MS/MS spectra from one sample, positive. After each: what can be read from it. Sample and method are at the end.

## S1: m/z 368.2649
high [>50%]: [157.1226 [C9H17O2+]	125.0962 [C8H13O+]]
mid [10-50%]: [351.1802	333.1690	195.1230 [C8H19O5+]	177.1124 [C8H17O4+]	133.0861 [C6H13O3+]	97.1013 [C7H13+]	89.0599 [C4H9O2+]]
low [<10%]: [351.1433	333.2274 [C17H33O6+]	333.1329	319.1538	315.1585	305.1743	305.1380	301.1428	291.1588	287.1641	273.1483	259.1693	259.1331	183.1382 [C11H19O2+]	169.1225 [C10H17O2+]	115.0755 [C6H11O2+]	107.0856 [C8H11+]	99.0441 [C5H7O2+]	83.0857 [C6H11+]]
Result: Likely formula C17H34O7 ([M+NH4]+, ion C17H38NO7+). Estimated probability 0.94. RT = 7.4 min

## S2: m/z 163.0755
high [>50%]: [105.0336 [C7H5O+]]
mid [10-50%]: [163.0755 [C10H11O2+ precursor]]
low [<10%]: [145.0651 [C10H9O+]	135.0805	135.0441 [C8H7O2+]	133.0286 [C8H5O2+]	131.0492	117.0700	107.0856 [C8H11+]]
Result: Composition C10H11O2+; not identified further. Estimated probability 1.00. RT = 7.4 min

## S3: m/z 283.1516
high [>50%]: [283.1516 [C13H24NaO5+ precursor]]
mid [10-50%]: [265.1015	129.0547 [C6H9O3+]	111.0442 [C6H7O2+]	101.0598 [C5H9O2+]]
low [<10%]: [265.1436	251.1276	233.1172	225.0707	223.1317 [C11H20NaO3+]	209.1158 [C10H18NaO3+]	205.1225 [C13H17O2+]	201.1164	191.1068 [C12H15O2+]	191.0702	187.0968 [C9H15O4+]	179.1066 [C11H15O2+]	163.1117 [C11H15O+]	155.0317 [C5H8NaO4+]	149.0963 [C10H13O+]	147.0654 [C6H11O4+]	145.1015 [C11H13+]	123.0806 [C8H11O+]	121.1014 [C9H13+]	109.0650 [C7H9O+]	107.0857 [C8H11+]	95.0855 [C7H11+]	83.0494 [C5H7O+]]
Result: Likely formula C13H24O5 ([M+Na]+, ion C13H24NaO5+). This ion alone may not settle the call. Estimated probability 0.92. RT = 7.4 min

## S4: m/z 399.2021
high [>50%]: [249.1124 [C14H17O4+]	205.1226 [C13H17O2+]]
mid [10-50%]: [381.1918 [C20H29O7+]	207.1018 [C12H15O3+]	203.1069 [C13H15O2+]]
low [<10%]: [293.1382 [C16H21O5+]	187.0755	89.0599	89.0234 [C3H5O3+]]
Result: Composition C20H31O8+; not identified further. This ion alone may not settle the call. Estimated probability 0.92. RT = 7.5 min

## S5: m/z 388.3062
high [>50%]: [388.3079 [C21H42NO5+ precursor]	99.0442 [C5H7O2+]]
mid [10-50%]: [85.0286 [C4H5O2+]]
low [<10%]: [353.1616	339.1463	329.2332 [C18H33O5+]	321.1713	321.1350	307.1562	293.1396	279.1217	261.1117	233.1168	215.1080	202.0539	201.0920	188.1299	187.1276	137.0600 [C8H9O2+]	123.0810	119.0860	109.1016	109.0655	107.0859	105.0701 [C8H9+]	93.0703	88.0219	81.0703]
Result: Composition C21H42NO5+; not identified further. Estimated probability 0.97. RT = 7.5 min

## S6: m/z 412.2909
high [>50%]: [157.1225 [C9H17O2+]	133.0860 [C6H13O3+]	125.0962 [C8H13O+]	89.0598 [C4H9O2+]]
mid [10-50%]: [395.1650	377.2535 [C19H37O7+]	377.1972	377.1588	363.1828	363.1426	359.1870	345.1704	345.1328	335.1489	331.1892	317.1751	317.1380	299.1643	239.1485 [C10H23O6+]	183.1382 [C11H19O2+]	169.1222 [C10H17O2+]	107.0857 [C8H11+]	99.0441 [C5H7O2+]	97.1013 [C7H13+]]
low [<10%]: [349.1652	177.1125 [C8H17O4+]	83.0857 [C6H11+]	81.0701 [C6H9+]]
Result: Likely formula C19H38O8 ([M+NH4]+, ion C19H42NO8+). Estimated probability 0.97. RT = 7.5 min

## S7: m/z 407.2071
high [>50%]: [357.1706 [C21H25O5+]	339.1599 [C21H23O4+]	315.1591 [C19H23O4+]	311.1639 [C20H23O3+]	297.1486 [C19H21O3+]	269.1538 [C18H21O2+]]
mid [10-50%]: [407.2132	375.1821	329.1755 [C20H25O4+]	321.1491 [C21H21O3+]	313.1438 [C19H21O4+]	295.1331 [C19H19O3+]	293.1534 [C20H21O2+]	283.1694 [C19H23O2+]	279.1383 [C19H19O2+]	251.1433	203.1075 [C13H15O2+]	185.0961 [C13H13O+]	181.0501 [C9H9O4+]	149.0965 [C10H13O+]	135.1171 [C10H15+]	133.1015 [C10H13+]	131.0857 [C10H11+]	121.1014 [C9H13+]	119.0857 [C9H11+]	107.0857 [C8H11+]	105.0701 [C8H9+]	93.0701 [C7H9+]]
Result: Likely formula C22H30O7 ([M+H]+, ion C22H31O7+). Estimated probability 0.96. RT = 7.6 min

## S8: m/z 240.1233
high [>50%]: [163.0756 [C10H11O2+]]
mid [10-50%]: [106.0370]
low [<10%]: [223.0969 [C12H15O4+]	150.0634	149.0600	117.0547	105.0337 [C7H5O+]]
Result: Likely formula C12H14O4 ([M+NH4]+, ion C12H18NO4+). Estimated probability 0.98. RT = 7.6 min.
Ranked candidates for C12H14O4 [M+NH4]+: 11% dimethyl 2-methyl-2-phenylpropanedioate, COC(=O)C(C)(C(=O)OC)c1ccccc1; 89% not listed

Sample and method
Source given for the study: environmental samples
Instrument: Q Exactive
Preparation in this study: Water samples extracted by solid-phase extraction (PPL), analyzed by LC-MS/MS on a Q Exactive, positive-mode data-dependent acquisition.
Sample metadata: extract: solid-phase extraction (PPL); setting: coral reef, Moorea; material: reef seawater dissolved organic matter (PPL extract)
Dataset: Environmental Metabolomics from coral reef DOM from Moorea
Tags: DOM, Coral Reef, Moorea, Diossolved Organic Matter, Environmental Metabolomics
